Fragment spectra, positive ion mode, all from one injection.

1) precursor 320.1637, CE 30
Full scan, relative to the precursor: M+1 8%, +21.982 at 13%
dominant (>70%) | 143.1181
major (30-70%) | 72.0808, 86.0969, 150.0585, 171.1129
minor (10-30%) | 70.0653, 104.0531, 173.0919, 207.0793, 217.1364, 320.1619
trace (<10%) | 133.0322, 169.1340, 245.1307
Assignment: Likely formula C13H25N3O4S ([M+H]+, ion C13H26N3O4S+). It comes off at 320 s.
Fragment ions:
  70.0653 = C4H8N+
  72.0808 = C4H10N+
  86.0969 = C5H12N+
  104.0531 = C4H10NS+
  133.0322 = C5H9O2S+
  143.1181 = C7H15N2O+
  150.0585 = C5H12NO2S+
  169.1340 = C9H17N2O+
  171.1129 = C8H15N2O2+
  173.0919 = C7H13N2O3+
  207.0793 = C7H15N2O3S+
  217.1364 = C10H21N2OS+
  320.1619 = C13H26N3O4S+ precursor
Candidates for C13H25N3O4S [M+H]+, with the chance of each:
  Gly-Leu-Met, CSCCC(NC(=O)C(CC(C)C)NC(=O)CN)C(=O)O (20%)
  Gly-Ile-Met, CCC(C)C(NC(=O)CN)C(=O)NC(CCSC)C(=O)O (4%)
  something else (76%)

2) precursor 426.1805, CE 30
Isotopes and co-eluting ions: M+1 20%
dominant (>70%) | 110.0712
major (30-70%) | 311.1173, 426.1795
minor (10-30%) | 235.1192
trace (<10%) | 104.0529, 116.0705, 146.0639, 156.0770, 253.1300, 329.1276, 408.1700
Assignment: Likely formula C18H27N5O5S ([M+H]+, ion C18H28N5O5S+). It comes off at 317 s.
Fragment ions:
  110.0712 = C5H8N3+
  156.0770 = C6H10N3O2+
  235.1192 = C11H15N4O2+
  253.1300 = C11H17N4O3+
  311.1173 = C13H19N4O3S+
  329.1276 = C13H21N4O4S+
  426.1795 = C18H28N5O5S+ precursor
Candidates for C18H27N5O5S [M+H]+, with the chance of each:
  CSCCC(NC(C)=O)C(=O)NC(Cc1cnc[nH]1)C(=O)N1CCCC1C(=O)O (in silico) (22%)
  something else (78%)

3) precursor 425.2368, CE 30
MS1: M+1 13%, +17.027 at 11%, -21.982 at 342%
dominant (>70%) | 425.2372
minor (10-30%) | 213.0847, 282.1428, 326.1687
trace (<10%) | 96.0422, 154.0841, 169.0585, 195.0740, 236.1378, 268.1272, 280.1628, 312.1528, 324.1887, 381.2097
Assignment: Likely formula C18H34N4O6 ([M+Na]+, ion C18H34N4NaO6+). It comes off at 320 s.
Fragment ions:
  96.0422 = C3H7NNaO+
  154.0841 = C6H13NNaO2+
  169.0585 = C5H10N2NaO3+
  195.0740 = C7H12N2NaO3+
  213.0847 = C7H14N2NaO4+
  236.1378 = C10H19N3NaO2+
  268.1272 = C10H19N3NaO4+
  280.1628 = C12H23N3NaO3+
  282.1428 = C11H21N3NaO4+
  312.1528 = C12H23N3NaO5+
  324.1887 = C14H27N3NaO4+
  326.1687 = C13H25N3NaO5+
  425.2372 = C18H34N4NaO6+ precursor
Candidates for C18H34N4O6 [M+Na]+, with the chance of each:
  CCC(C)C(NC(=O)C(C)NC(=O)C(N)C(C)O)C(=O)NC(C(=O)O)C(C)C (in silico) (12%)
  something else (88%)

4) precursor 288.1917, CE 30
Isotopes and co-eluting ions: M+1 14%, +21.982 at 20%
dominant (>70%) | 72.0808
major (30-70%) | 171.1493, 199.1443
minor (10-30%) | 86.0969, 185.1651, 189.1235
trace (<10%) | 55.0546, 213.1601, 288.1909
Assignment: Likely formula C13H25N3O4 ([M+H]+, ion C13H26N3O4+). Class: Polypeptides. It comes off at 320 s.
Fragment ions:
  72.0808 = C4H10N+
  86.0969 = C5H12N+
  171.1493 = C9H19N2O+
  185.1651 = C10H21N2O+
  189.1235 = C8H17N2O3+
  199.1443 = C10H19N2O2+
  213.1601 = C11H21N2O2+
  288.1909 = C13H26N3O4+ precursor
Candidates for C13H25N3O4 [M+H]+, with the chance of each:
  Val-Val-Ala, CC(NC(=O)C(NC(=O)C(N)C(C)C)C(C)C)C(=O)O (27%)
  Val-Ala-Val, CC(NC(=O)C(N)C(C)C)C(=O)NC(C(=O)O)C(C)C (7%)
  something else (66%)

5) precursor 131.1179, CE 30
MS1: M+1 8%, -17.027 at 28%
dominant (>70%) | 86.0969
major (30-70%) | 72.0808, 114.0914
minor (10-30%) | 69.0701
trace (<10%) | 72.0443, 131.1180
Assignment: Likely formula C6H14N2O ([M+H]+, ion C6H15N2O+). It comes off at 318 s.
Fragment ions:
  69.0701 = C5H9+
  72.0443 = C3H6NO+
  72.0808 = C4H10N+
  86.0969 = C5H12N+
  114.0914 = C6H12NO+
  131.1180 = C6H15N2O+ precursor
Candidates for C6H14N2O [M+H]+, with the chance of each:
  N-acetylputrescine, CC(=O)NCCCCN (12%)
  N-(5-aminopentyl)formamide, NCCCCCNC=O (4%)
  something else (84%)

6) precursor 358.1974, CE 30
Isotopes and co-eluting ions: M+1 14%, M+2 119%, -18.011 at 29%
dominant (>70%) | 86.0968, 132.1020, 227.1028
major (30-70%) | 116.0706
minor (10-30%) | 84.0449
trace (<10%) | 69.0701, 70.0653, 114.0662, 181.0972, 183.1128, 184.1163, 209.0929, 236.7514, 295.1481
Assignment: Likely formula C16H27N3O6 ([M+H]+, ion C16H28N3O6+). Class: Carboxylic acids and derivatives. It comes off at 316 s.
Fragment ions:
  70.0653 = C4H8N+
  84.0449 = C4H6NO+
  86.0968 = C5H12N+
  116.0706 = C5H10NO2+
  132.1020 = C6H14NO2+
  181.0972 = C9H13N2O2+
  183.1128 = C9H15N2O2+
  209.0929 = C10H13N2O3+
  227.1028 = C10H15N2O4+

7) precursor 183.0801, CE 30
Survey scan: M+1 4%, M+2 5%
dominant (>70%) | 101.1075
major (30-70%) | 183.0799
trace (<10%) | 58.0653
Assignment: Composition C5H15N2O3S+; not identified further. It comes off at 315 s.
Fragment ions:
  101.1075 = C5H13N2+
  183.0799 = C5H15N2O3S+ precursor

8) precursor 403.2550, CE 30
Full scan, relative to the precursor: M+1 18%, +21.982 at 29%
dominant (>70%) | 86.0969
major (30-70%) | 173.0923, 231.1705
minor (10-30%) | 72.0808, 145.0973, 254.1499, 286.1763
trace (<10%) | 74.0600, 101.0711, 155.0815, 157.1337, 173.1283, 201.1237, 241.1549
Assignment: Likely formula C18H34N4O6 ([M+H]+, ion C18H35N4O6+). It comes off at 319 s.
Fragment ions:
  72.0808 = C4H10N+
  74.0600 = C3H8NO+
  86.0969 = C5H12N+
  101.0711 = C4H9N2O+
  145.0973 = C6H13N2O2+
  155.0815 = C7H11N2O2+
  157.1337 = C8H17N2O+
  173.0923 = C7H13N2O3+
  173.1283 = C8H17N2O2+
  231.1705 = C11H23N2O3+
  241.1549 = C12H21N2O3+
  254.1499 = C12H20N3O3+
  286.1763 = C13H24N3O4+

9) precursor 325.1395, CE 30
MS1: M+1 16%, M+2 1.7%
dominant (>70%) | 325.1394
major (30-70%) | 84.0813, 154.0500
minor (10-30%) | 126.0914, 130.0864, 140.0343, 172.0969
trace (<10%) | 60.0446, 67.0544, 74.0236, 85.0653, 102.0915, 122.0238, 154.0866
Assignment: Level 4: C15H20N2O6 | [M+H]+. It comes off at 314 s.
Fragment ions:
  60.0446 = C2H6NO+
  67.0544 = C5H7+
  84.0813 = C5H10N+
  85.0653 = C5H9O+
  102.0915 = C5H12NO+
  122.0238 = C6H4NO2+
  126.0914 = C7H12NO+
  130.0864 = C6H12NO2+
  140.0343 = C6H6NO3+
  154.0500 = C7H8NO3+
  154.0866 = C8H12NO2+
  172.0969 = C8H14NO3+
  325.1394 = C15H21N2O6+ precursor

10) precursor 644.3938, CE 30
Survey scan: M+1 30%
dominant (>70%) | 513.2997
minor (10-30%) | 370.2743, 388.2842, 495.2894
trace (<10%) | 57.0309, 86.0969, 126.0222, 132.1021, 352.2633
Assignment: No annotation. It comes off at 318 s.

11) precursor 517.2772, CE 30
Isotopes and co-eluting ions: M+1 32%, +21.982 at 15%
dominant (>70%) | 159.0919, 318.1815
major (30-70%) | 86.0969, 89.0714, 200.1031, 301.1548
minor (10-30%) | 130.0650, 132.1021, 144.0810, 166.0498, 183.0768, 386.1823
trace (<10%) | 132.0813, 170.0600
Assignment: Likely formula C25H36N6O6 ([M+H]+, ion C25H37N6O6+). Class: Polypeptides. It comes off at 317 s.
Fragment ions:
  86.0969 = C5H12N+
  89.0714 = C3H9N2O+
  130.0650 = C9H8N+
  132.0813 = C9H10N+
  132.1021 = C6H14NO2+
  144.0810 = C10H10N+
  159.0919 = C10H11N2+
  166.0498 = C8H8NO3+
  170.0600 = C11H8NO+
  183.0768 = C8H11N2O3+
  200.1031 = C8H14N3O3+
  301.1548 = C17H21N2O3+
  318.1815 = C17H24N3O3+
  386.1823 = C19H24N5O4+
Candidates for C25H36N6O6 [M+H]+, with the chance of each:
  CC(C)CC(NC(=O)C(Cc1c[nH]c2ccccc12)NC(=O)C(CCC(N)=O)NC(=O)C(C)N)C(=O)O (in silico) (7%)
  CCC(C)C(NC(=O)C(Cc1c[nH]c2ccccc12)NC(=O)C(CCC(N)=O)NC(=O)C(C)N)C(=O)O (in silico) (4%)
  something else (89%)

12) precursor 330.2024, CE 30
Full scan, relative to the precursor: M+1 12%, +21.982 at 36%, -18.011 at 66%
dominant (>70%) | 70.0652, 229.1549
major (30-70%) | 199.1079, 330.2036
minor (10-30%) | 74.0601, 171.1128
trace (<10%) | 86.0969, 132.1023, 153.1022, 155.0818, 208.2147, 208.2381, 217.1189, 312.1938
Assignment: Likely formula C15H27N3O5 ([M+H]+, ion C15H28N3O5+). It comes off at 315 s.
Fragment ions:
  70.0652 = C4H8N+
  74.0601 = C3H8NO+
  86.0969 = C5H12N+
  132.1023 = C6H14NO2+
  153.1022 = C8H13N2O+
  171.1128 = C8H15N2O2+
  199.1079 = C9H15N2O3+
  217.1189 = C9H17N2O4+
  229.1549 = C11H21N2O3+
  330.2036 = C15H28N3O5+ precursor
Candidates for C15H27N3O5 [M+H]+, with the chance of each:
  Thr-Pro-Ile, CCC(C)C(NC(=O)C1CCCN1C(=O)C(N)C(C)O)C(=O)O (50%)
  Thr-Pro-Leu, CC(C)CC(NC(=O)C1CCCN1C(=O)C(N)C(C)O)C(=O)O (9%)
  something else (41%)

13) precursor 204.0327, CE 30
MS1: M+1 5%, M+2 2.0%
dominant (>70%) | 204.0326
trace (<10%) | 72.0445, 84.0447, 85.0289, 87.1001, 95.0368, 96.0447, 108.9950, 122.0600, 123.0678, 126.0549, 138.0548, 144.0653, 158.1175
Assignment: Composition C7H10NO4S+; not identified further. It comes off at 312 s.
Fragment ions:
  72.0445 = C3H6NO+
  84.0447 = C4H6NO+
  85.0289 = C4H5O2+
  95.0368 = C5H5NO+•
  96.0447 = C5H6NO+
  108.9950 = C2H5O3S+
  122.0600 = C7H8NO+
  123.0678 = C7H9NO+•
  126.0549 = C6H8NO2+
  138.0548 = C7H8NO2+
  144.0653 = C6H10NO3+
  204.0326 = C7H10NO4S+ precursor

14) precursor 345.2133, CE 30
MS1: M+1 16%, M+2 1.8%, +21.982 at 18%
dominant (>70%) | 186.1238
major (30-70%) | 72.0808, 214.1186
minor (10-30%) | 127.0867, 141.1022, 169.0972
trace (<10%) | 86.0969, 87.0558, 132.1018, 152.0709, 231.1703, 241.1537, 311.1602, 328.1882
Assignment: Likely formula C15H28N4O5 ([M+H]+, ion C15H29N4O5+). It comes off at 314 s.
Fragment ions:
  72.0808 = C4H10N+
  86.0969 = C5H12N+
  87.0558 = C3H7N2O+
  127.0867 = C6H11N2O+
  132.1018 = C6H14NO2+
  141.1022 = C7H13N2O+
  152.0709 = C8H10NO2+
  169.0972 = C8H13N2O2+
  186.1238 = C8H16N3O2+
  214.1186 = C9H16N3O3+
Candidates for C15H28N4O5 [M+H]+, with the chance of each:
  Asn-Val-Ile, CCC(C)C(NC(=O)C(NC(=O)C(N)CC(N)=O)C(C)C)C(=O)O (11%)
  Asn-Val-Leu, CC(C)CC(NC(=O)C(NC(=O)C(N)CC(N)=O)C(C)C)C(=O)O (5%)
  something else (84%)

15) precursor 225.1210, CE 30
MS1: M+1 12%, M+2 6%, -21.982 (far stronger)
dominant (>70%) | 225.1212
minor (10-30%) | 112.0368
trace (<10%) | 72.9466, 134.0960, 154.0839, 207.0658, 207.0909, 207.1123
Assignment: Composition C9H18N2NaO3+; not identified further. Another ion of the same compound would help confirm this. It comes off at 318 s.
Fragment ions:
  112.0368 = C3H7NNaO2+
  134.0960 = C9H12N+
  154.0839 = C6H13NNaO2+
  225.1212 = C9H18N2NaO3+ precursor

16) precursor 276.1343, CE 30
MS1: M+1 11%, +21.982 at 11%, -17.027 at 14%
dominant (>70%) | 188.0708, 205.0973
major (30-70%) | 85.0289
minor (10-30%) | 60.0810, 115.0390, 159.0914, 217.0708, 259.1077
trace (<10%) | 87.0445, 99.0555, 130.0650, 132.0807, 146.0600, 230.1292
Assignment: Unknown. It comes off at 318 s.

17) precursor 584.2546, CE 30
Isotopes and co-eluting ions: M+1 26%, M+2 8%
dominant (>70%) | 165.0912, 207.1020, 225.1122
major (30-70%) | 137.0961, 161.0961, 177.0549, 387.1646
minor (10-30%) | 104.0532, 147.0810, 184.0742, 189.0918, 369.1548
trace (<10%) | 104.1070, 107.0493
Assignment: Likely formula C24H38O15 ([M+NH4]+, ion C24H42NO15+). It comes off at 313 s.
Fragment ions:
  107.0493 = C7H7O+
  137.0961 = C9H13O+
  147.0810 = C10H11O+
  161.0961 = C11H13O+
  165.0912 = C10H13O2+
  177.0549 = C10H9O3+
  189.0918 = C12H13O2+
  207.1020 = C12H15O3+
  225.1122 = C12H17O4+
  387.1646 = C18H27O9+

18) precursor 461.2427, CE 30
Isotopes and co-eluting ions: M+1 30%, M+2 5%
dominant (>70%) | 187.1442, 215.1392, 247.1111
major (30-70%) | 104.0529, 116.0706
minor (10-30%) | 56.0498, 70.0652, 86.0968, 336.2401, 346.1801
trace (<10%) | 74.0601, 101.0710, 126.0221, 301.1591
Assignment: Likely formula C20H36N4O6S ([M+H]+, ion C20H37N4O6S+). Class: Carboxylic acids and derivatives. It comes off at 313 s.
Fragment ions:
  56.0498 = C3H6N+
  70.0652 = C4H8N+
  74.0601 = C3H8NO+
  86.0968 = C5H12N+
  101.0710 = C4H9N2O+
  104.0529 = C4H10NS+
  116.0706 = C5H10NO2+
  126.0221 = C2H8NO3S+
  187.1442 = C9H19N2O2+
  215.1392 = C10H19N2O3+
  301.1591 = C14H25N2O3S+
  336.2401 = C19H32N2O3+•
  346.1801 = C15H28N3O4S+

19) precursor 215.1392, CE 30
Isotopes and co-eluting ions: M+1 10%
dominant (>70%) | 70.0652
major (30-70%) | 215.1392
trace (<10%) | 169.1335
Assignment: Composition C10H19N2O3+; not identified further. Class: Carboxylic acids and derivatives. Possibly formed in the source. It comes off at 312 s.
Fragment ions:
  70.0652 = C4H8N+
  215.1392 = C10H19N2O3+ precursor

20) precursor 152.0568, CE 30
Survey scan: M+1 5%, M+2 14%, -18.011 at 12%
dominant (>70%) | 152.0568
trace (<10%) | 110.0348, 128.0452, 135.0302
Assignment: Composition C5H6N5O+; not identified further. Class: Imidazopyrimidines. It comes off at 320 s.
Fragment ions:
  110.0348 = C4H4N3O+
  135.0302 = C5H3N4O+
  152.0568 = C5H6N5O+ precursor

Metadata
Acquired on: Thermo Q Exactive HF hybrid Orbitrap
This injection: run type: pooled QC; chromatography: HILIC; XBridge BEH Amide (100 x 2.1mm,2.5um); material: Feces
Dataset: Short-term alterations in dietary amino acids override host genetic susceptibility and reveal mechanisms of Salmonella Typhimurium small intestine colonization
Repository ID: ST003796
